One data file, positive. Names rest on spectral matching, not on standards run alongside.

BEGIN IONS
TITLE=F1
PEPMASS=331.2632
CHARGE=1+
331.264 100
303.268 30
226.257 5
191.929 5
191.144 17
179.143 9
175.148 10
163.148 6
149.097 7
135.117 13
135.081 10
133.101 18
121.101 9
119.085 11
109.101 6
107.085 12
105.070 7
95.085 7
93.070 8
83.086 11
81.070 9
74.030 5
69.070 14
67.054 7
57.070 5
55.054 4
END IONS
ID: The ion is C22H35O2+. Observed at 366 s.
Peak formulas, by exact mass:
- m/z 331.264 C22H35O2+ (precursor)
- m/z 303.268 C21H35O+ (loss of CO)
- m/z 191.144 C13H19O+
- m/z 179.143 C12H19O+
- m/z 175.148 C13H19+
- m/z 163.148 C12H19+
- m/z 149.097 C10H13O+
- m/z 135.117 C10H15+
- m/z 135.081 C9H11O+
- m/z 133.101 C10H13+
- m/z 121.101 C9H13+
- m/z 119.085 C9H11+
- m/z 109.101 C8H13+
- m/z 107.085 C8H11+
- m/z 105.070 C8H9+
- m/z 95.085 C7H11+
- m/z 93.070 C7H9+
- m/z 83.086 C6H11+
- m/z 81.070 C6H9+
- m/z 69.070 C5H9+
- m/z 67.054 C5H7+
- m/z 57.070 C4H9+
- m/z 55.054 C4H7+

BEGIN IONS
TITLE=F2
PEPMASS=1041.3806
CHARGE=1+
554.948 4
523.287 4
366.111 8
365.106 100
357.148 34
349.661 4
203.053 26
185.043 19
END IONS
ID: Unknown. Observed at 364 s.

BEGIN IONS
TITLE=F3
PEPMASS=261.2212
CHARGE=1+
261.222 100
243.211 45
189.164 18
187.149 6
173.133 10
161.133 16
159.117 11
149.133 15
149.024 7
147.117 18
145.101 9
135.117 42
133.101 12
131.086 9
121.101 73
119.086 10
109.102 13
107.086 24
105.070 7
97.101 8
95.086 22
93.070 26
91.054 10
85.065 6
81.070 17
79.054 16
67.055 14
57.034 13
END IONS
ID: The ion is C18H29O+. Observed at 394 s.
Peak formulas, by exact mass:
- m/z 261.222 C18H29O+ (precursor)
- m/z 243.211 C18H27+ (loss of H2O)
- m/z 189.164 C14H21+ (loss of C4H8O)
- m/z 187.149 C14H19+ (loss of C4H10O)
- m/z 173.133 C13H17+ (loss of C5H12O)
- m/z 161.133 C12H17+
- m/z 159.117 C12H15+
- m/z 149.133 C11H17+
- m/z 147.117 C11H15+
- m/z 145.101 C11H13+
- m/z 135.117 C10H15+
- m/z 133.101 C10H13+
- m/z 131.086 C10H11+
- m/z 121.101 C9H13+
- m/z 119.086 C9H11+
- m/z 109.102 C8H13+
- m/z 107.086 C8H11+
- m/z 105.070 C8H9+
- m/z 97.101 C7H13+
- m/z 95.086 C7H11+
- m/z 93.070 C7H9+
- m/z 91.054 C7H7+
- m/z 85.065 C5H9O+
- m/z 81.070 C6H9+
- m/z 79.054 C6H7+
- m/z 67.055 C5H7+
- m/z 57.034 C3H5O+

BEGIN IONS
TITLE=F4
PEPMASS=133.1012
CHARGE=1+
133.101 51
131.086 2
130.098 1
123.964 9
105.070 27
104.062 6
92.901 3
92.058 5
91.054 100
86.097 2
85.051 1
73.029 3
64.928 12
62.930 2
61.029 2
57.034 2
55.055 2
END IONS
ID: The ion is C10H13+. Possibly formed in the source. Observed at 443 s.
Peak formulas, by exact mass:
- m/z 133.101 C10H13+ (precursor)
- m/z 105.070 C8H9+ (loss of C2H4)
- m/z 91.054 C7H7+ (loss of C3H6)

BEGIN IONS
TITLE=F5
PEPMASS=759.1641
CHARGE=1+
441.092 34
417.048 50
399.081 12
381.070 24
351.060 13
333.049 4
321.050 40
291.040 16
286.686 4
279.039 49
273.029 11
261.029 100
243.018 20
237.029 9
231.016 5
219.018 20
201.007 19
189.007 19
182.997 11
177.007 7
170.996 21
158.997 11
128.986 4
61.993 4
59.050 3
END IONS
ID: Unknown. Observed at 431 s.

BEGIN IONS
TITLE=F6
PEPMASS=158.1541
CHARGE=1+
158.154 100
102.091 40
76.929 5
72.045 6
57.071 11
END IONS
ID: Likely formula C9H19NO ([M+H]+, ion C9H20NO+). Observed at 454 s.
Possible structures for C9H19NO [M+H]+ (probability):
- 38% N,N-dibutylformamide, CCCCN(C=O)CCCC
- 7% N-tert-butyl-2,2-dimethylpropanamide, CC(C)(C)NC(=O)C(C)(C)C
- 55% other
Peak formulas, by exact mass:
- m/z 158.154 C9H20NO+ (precursor)
- m/z 102.091 C5H12NO+ (loss of C4H8)
- m/z 72.045 C3H6NO+ (loss of C6H14)
- m/z 57.071 C4H9+

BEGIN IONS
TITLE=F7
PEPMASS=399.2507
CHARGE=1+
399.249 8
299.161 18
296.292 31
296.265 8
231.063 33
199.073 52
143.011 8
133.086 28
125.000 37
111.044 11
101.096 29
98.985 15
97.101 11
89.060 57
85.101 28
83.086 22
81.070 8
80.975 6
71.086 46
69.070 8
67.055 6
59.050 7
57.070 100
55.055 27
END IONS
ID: Formula C18H39O7P, ion [M+H]+. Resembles Tri(butoxyethyl)phosphate (CCCCOCCOP(=O)(OCCOCCCC)OCCOCCCC) but not peak for peak; possibly an isomer. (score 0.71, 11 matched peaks). Observed at 399 s.
Peak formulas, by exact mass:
- m/z 399.249 C18H40O7P+ (precursor)
- m/z 299.161 C12H28O6P+
- m/z 199.073 C6H16O5P+
- m/z 143.011 C2H8O5P+
- m/z 125.000 C2H6O4P+
- m/z 101.096 C6H13O+
- m/z 98.985 H4O4P+
- m/z 89.060 C4H9O2+
- m/z 83.086 C6H11+
- m/z 59.050 C3H7O+
- m/z 57.070 C4H9+
- m/z 55.055 C4H7+

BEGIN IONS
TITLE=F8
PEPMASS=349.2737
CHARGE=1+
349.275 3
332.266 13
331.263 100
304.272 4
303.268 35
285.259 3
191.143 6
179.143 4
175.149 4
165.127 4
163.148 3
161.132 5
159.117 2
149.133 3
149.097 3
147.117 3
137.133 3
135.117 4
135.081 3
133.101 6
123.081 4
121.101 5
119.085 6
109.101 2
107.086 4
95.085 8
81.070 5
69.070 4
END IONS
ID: Likely formula C22H36O3 ([M+H]+, ion C22H37O3+). Observed at 357 s.
Possible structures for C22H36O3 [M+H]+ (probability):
- 26% 12,15-Epoxy-13,14-dimethyleicosa-10,12,14-trienoic acid, CCCCCc1oc(C=CCCCCCCCCC(=O)O)c(C)c1C
- 6% 10-(4-octylfuran-3-yl)dec-8-enoic acid, CCCCCCCCc1cocc1CC=CCCCCCCC(=O)O
- 5% CCCCC(C)CC1(CC)C=C(CC)C2(C=C(CC(C)C)C(=O)O2)O1
- 63% other
Peak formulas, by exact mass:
- m/z 349.275 C22H37O3+ (precursor)
- m/z 331.263 C22H35O2+ (loss of H2O)
- m/z 303.268 C21H35O+ (loss of CH2O2)
- m/z 191.143 C13H19O+
- m/z 165.127 C11H17O+
- m/z 161.132 C12H17+
- m/z 135.117 C10H15+
- m/z 133.101 C10H13+
- m/z 121.101 C9H13+
- m/z 119.085 C9H11+
- m/z 107.086 C8H11+
- m/z 95.085 C7H11+
- m/z 81.070 C6H9+

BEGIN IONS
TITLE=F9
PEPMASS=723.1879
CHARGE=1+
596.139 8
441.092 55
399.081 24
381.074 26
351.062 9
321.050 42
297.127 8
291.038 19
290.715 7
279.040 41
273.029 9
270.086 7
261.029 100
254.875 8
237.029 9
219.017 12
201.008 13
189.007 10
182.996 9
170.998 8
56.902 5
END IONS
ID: No confident match or formula. Observed at 355 s.

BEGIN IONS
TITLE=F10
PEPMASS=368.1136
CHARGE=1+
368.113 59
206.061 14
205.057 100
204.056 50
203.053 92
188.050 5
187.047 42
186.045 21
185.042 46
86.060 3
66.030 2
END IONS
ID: Unassigned. Observed at 451 s.

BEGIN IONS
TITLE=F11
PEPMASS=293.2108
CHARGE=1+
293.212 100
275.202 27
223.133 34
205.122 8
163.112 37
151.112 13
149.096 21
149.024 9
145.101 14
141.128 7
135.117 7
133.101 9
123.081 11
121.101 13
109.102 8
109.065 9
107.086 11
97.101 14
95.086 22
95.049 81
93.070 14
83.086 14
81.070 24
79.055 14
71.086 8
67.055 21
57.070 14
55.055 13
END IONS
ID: The ion is C18H29O3+. Possibly formed in the source. Observed at 359 s.
Peak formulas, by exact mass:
- m/z 293.212 C18H29O3+ (precursor)
- m/z 275.202 C18H27O2+ (loss of H2O)
- m/z 223.133 C13H19O3+ (loss of C5H10)
- m/z 205.122 C13H17O2+ (loss of C5H12O)
- m/z 163.112 C11H15O+
- m/z 151.112 C10H15O+
- m/z 149.096 C10H13O+
- m/z 145.101 C11H13+
- m/z 141.128 C9H17O+
- m/z 135.117 C10H15+
- m/z 133.101 C10H13+
- m/z 123.081 C8H11O+
- m/z 121.101 C9H13+
- m/z 109.102 C8H13+
- m/z 109.065 C7H9O+
- m/z 107.086 C8H11+
- m/z 97.101 C7H13+
- m/z 95.086 C7H11+
- m/z 95.049 C6H7O+
- m/z 93.070 C7H9+
- m/z 83.086 C6H11+
- m/z 81.070 C6H9+
- m/z 79.055 C6H7+
- m/z 71.086 C5H11+
- m/z 67.055 C5H7+
- m/z 57.070 C4H9+
- m/z 55.055 C4H7+

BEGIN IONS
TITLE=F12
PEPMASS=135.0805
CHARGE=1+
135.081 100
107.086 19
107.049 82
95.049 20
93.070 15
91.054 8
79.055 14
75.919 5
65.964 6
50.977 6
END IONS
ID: The ion is C9H11O+. Observed at 437 s.
Peak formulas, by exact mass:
- m/z 135.081 C9H11O+ (precursor)
- m/z 107.086 C8H11+ (loss of CO)
- m/z 107.049 C7H7O+ (loss of C2H4)
- m/z 95.049 C6H7O+ (loss of C3H4)
- m/z 93.070 C7H9+ (loss of C2H2O)
- m/z 91.054 C7H7+ (loss of C2H4O)
- m/z 79.055 C6H7+ (loss of C3H4O)

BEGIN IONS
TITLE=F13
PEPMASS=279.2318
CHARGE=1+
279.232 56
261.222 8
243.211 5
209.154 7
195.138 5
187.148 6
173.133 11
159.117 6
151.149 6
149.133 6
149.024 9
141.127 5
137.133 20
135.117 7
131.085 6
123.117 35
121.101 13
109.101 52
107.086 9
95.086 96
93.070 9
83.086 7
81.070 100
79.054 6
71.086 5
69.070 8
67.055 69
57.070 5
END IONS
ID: The ion is C18H31O2+. Likely class: Fatty Acyls. Observed at 375 s.
Peak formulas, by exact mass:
- m/z 279.232 C18H31O2+ (precursor)
- m/z 261.222 C18H29O+ (loss of H2O)
- m/z 243.211 C18H27+ (loss of 2 H2O)
- m/z 209.154 C13H21O2+ (loss of C5H10)
- m/z 195.138 C12H19O2+ (loss of C6H12)
- m/z 151.149 C11H19+
- m/z 149.133 C11H17+
- m/z 141.127 C9H17O+
- m/z 137.133 C10H17+
- m/z 135.117 C10H15+
- m/z 131.085 C10H11+
- m/z 123.117 C9H15+
- m/z 121.101 C9H13+
- m/z 109.101 C8H13+
- m/z 107.086 C8H11+
- m/z 95.086 C7H11+
- m/z 93.070 C7H9+
- m/z 83.086 C6H11+
- m/z 81.070 C6H9+
- m/z 79.054 C6H7+
- m/z 71.086 C5H11+
- m/z 69.070 C5H9+
- m/z 67.055 C5H7+
- m/z 57.070 C4H9+

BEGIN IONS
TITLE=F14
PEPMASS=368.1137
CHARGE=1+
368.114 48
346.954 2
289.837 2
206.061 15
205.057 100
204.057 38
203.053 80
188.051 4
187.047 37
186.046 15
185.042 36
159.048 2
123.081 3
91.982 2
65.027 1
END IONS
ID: Unknown. Observed at 481 s.

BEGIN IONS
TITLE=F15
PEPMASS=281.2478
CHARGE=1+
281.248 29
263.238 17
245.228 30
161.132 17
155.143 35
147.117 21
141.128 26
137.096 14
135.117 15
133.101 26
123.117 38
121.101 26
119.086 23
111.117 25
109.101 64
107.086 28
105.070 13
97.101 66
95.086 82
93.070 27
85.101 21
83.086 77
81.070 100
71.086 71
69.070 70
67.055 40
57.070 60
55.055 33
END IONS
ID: The ion is C18H33O2+. Likely class: Fatty Acyls. Observed at 357 s.
Peak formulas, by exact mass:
- m/z 281.248 C18H33O2+ (precursor)
- m/z 263.238 C18H31O+ (loss of H2O)
- m/z 155.143 C10H19O+
- m/z 147.117 C11H15+
- m/z 141.128 C9H17O+
- m/z 137.096 C9H13O+
- m/z 135.117 C10H15+
- m/z 133.101 C10H13+
- m/z 123.117 C9H15+
- m/z 121.101 C9H13+
- m/z 119.086 C9H11+
- m/z 111.117 C8H15+
- m/z 109.101 C8H13+
- m/z 107.086 C8H11+
- m/z 105.070 C8H9+
- m/z 97.101 C7H13+
- m/z 95.086 C7H11+
- m/z 93.070 C7H9+
- m/z 85.101 C6H13+
- m/z 83.086 C6H11+
- m/z 81.070 C6H9+
- m/z 71.086 C5H11+
- m/z 69.070 C5H9+
- m/z 67.055 C5H7+
- m/z 57.070 C4H9+
- m/z 55.055 C4H7+

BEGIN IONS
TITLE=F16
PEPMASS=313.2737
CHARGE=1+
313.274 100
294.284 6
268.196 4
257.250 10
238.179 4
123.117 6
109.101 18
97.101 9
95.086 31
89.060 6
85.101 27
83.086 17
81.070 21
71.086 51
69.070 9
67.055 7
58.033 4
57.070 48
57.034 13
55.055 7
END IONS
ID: The ion is C19H37O3+. Likely class: Glycerolipids. Observed at 461 s.
Peak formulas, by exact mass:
- m/z 313.274 C19H37O3+ (precursor)
- m/z 123.117 C9H15+
- m/z 109.101 C8H13+
- m/z 97.101 C7H13+
- m/z 95.086 C7H11+
- m/z 85.101 C6H13+
- m/z 83.086 C6H11+
- m/z 81.070 C6H9+
- m/z 71.086 C5H11+
- m/z 69.070 C5H9+
- m/z 67.055 C5H7+
- m/z 57.070 C4H9+
- m/z 57.034 C3H5O+
- m/z 55.055 C4H7+

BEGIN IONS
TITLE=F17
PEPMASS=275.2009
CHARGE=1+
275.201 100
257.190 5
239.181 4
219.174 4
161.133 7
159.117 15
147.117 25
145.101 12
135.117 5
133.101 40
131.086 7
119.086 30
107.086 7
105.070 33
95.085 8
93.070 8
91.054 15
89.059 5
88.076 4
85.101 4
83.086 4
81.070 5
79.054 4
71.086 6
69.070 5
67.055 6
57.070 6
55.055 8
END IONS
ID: The ion is C18H27O2+. Likely class: Fatty Acyls. Observed at 369 s.
Peak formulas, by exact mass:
- m/z 275.201 C18H27O2+ (precursor)
- m/z 257.190 C18H25O+ (loss of H2O)
- m/z 219.174 C15H23O+ (loss of C3H4O)
- m/z 161.133 C12H17+
- m/z 159.117 C12H15+
- m/z 147.117 C11H15+
- m/z 145.101 C11H13+
- m/z 135.117 C10H15+
- m/z 133.101 C10H13+
- m/z 131.086 C10H11+
- m/z 119.086 C9H11+
- m/z 107.086 C8H11+
- m/z 105.070 C8H9+
- m/z 95.085 C7H11+
- m/z 93.070 C7H9+
- m/z 91.054 C7H7+
- m/z 85.101 C6H13+
- m/z 83.086 C6H11+
- m/z 81.070 C6H9+
- m/z 79.054 C6H7+
- m/z 71.086 C5H11+
- m/z 69.070 C5H9+
- m/z 67.055 C5H7+
- m/z 57.070 C4H9+
- m/z 55.055 C4H7+

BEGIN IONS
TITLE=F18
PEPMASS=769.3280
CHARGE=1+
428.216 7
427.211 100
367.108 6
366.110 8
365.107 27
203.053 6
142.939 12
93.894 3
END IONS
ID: No annotation. Observed at 428 s.

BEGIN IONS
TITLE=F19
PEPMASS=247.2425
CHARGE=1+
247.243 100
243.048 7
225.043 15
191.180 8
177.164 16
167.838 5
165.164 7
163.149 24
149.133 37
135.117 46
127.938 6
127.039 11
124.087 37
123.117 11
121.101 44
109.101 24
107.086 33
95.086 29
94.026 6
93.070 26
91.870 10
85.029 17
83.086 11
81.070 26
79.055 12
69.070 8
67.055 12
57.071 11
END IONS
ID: The ion is C18H31+. Observed at 413 s.
Peak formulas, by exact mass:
- m/z 247.243 C18H31+ (precursor)
- m/z 191.180 C14H23+ (loss of C4H8)
- m/z 177.164 C13H21+ (loss of C5H10)
- m/z 165.164 C12H21+ (loss of C6H10)
- m/z 163.149 C12H19+ (loss of C6H12)
- m/z 149.133 C11H17+ (loss of C7H14)
- m/z 135.117 C10H15+
- m/z 123.117 C9H15+
- m/z 121.101 C9H13+
- m/z 109.101 C8H13+
- m/z 107.086 C8H11+
- m/z 95.086 C7H11+
- m/z 93.070 C7H9+
- m/z 83.086 C6H11+
- m/z 81.070 C6H9+
- m/z 79.055 C6H7+
- m/z 69.070 C5H9+
- m/z 67.055 C5H7+
- m/z 57.071 C4H9+

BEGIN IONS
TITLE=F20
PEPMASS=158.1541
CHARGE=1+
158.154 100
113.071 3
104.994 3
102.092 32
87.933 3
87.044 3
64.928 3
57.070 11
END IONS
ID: Likely formula C9H19NO ([M+H]+, ion C9H20NO+). Observed at 484 s.
Possible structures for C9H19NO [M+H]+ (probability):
- 28% N,N-dibutylformamide, CCCCN(C=O)CCCC
- 6% N-tert-butyl-2,2-dimethylpropanamide, CC(C)(C)NC(=O)C(C)(C)C
- 66% other
Peak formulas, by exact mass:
- m/z 158.154 C9H20NO+ (precursor)
- m/z 102.092 C5H12NO+ (loss of C4H8)
- m/z 57.070 C4H9+

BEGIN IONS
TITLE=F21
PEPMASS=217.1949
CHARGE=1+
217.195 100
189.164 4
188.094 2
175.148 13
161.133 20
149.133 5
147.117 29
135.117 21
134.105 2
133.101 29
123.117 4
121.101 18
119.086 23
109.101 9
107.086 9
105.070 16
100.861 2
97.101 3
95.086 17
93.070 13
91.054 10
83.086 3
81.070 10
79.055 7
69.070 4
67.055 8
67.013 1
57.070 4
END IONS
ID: The ion is C16H25+. Observed at 381 s.
Peak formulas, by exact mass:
- m/z 217.195 C16H25+ (precursor)
- m/z 189.164 C14H21+ (loss of C2H4)
- m/z 175.148 C13H19+ (loss of C3H6)
- m/z 161.133 C12H17+ (loss of C4H8)
- m/z 149.133 C11H17+ (loss of C5H8)
- m/z 147.117 C11H15+ (loss of C5H10)
- m/z 135.117 C10H15+ (loss of C6H10)
- m/z 133.101 C10H13+ (loss of C6H12)
- m/z 123.117 C9H15+ (loss of C7H10)
- m/z 121.101 C9H13+ (loss of C7H12)
- m/z 119.086 C9H11+ (loss of C7H14)
- m/z 109.101 C8H13+
- m/z 107.086 C8H11+
- m/z 105.070 C8H9+
- m/z 97.101 C7H13+
- m/z 95.086 C7H11+
- m/z 93.070 C7H9+
- m/z 91.054 C7H7+
- m/z 83.086 C6H11+
- m/z 81.070 C6H9+
- m/z 79.055 C6H7+
- m/z 69.070 C5H9+
- m/z 67.055 C5H7+
- m/z 57.070 C4H9+

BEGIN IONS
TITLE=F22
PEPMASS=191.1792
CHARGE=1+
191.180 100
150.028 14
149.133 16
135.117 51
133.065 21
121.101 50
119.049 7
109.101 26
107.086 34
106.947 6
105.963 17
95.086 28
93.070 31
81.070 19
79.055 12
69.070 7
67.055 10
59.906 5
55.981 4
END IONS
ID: The ion is C14H23+. Observed at 416 s.
Peak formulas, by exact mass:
- m/z 191.180 C14H23+ (precursor)
- m/z 149.133 C11H17+ (loss of C3H6)
- m/z 135.117 C10H15+ (loss of C4H8)
- m/z 121.101 C9H13+ (loss of C5H10)
- m/z 109.101 C8H13+ (loss of C6H10)
- m/z 107.086 C8H11+ (loss of C6H12)
- m/z 95.086 C7H11+ (loss of C7H12)
- m/z 93.070 C7H9+ (loss of C7H14)
- m/z 81.070 C6H9+
- m/z 79.055 C6H7+
- m/z 69.070 C5H9+
- m/z 67.055 C5H7+

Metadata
Mass spectrometer: Q Exactive
Run type: medium control
Project: Cheese culture extracts 20190516
